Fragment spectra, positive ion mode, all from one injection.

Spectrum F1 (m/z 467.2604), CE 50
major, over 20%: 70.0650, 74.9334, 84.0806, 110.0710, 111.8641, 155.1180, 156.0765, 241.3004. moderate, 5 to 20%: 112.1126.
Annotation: C21H35N6O6+ fits the precursor and fragments; [M+H]+ of C21H34N6O6. Structure not assigned. Eluted at 621 s.
Annotated peaks: m/z 156.0765 C6H10N3O2+; m/z 155.1180 C8H15N2O+; m/z 112.1126 C7H14N+; m/z 110.0710 C5H8N3+; m/z 84.0806 C5H10N+; m/z 70.0650 C4H8N+

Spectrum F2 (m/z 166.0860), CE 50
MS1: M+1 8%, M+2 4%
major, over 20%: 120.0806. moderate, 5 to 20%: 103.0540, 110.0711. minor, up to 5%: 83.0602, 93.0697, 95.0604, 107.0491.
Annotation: The ion is C9H12NO2+. Class: Carboxylic acids and derivatives. May be an in-source fragment. Eluted at 621 s.
Annotated peaks: m/z 120.0806 C8H10N+ (loss of CH2O2); m/z 103.0540 C8H7+ (loss of CH5NO2)

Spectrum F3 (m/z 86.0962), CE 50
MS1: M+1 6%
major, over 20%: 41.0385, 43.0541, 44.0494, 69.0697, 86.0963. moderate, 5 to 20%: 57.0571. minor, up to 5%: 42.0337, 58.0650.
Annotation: The ion is C5H12N+. Eluted at 621 s.
Annotated peaks: m/z 86.0963 C5H12N+ (precursor); m/z 69.0697 C5H9+ (loss of NH3); m/z 58.0650 C3H8N+ (loss of C2H4); m/z 44.0494 C2H6N+ (loss of C3H6); m/z 43.0541 C3H7+ (loss of C2H5N); m/z 42.0337 C2H4N+ (loss of C3H8); m/z 41.0385 C3H5+ (loss of C2H7N)

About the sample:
Organism: Escherichia coli
Acquired on: Thermo Orbitrap Exploris 240
Sample metadata: strain: clinical isolate; treatment: untreated growth control; material: culture supernatant; time: 2 h; sample source: E coli bacteria medium supernatant; timepoint: 2h
Study: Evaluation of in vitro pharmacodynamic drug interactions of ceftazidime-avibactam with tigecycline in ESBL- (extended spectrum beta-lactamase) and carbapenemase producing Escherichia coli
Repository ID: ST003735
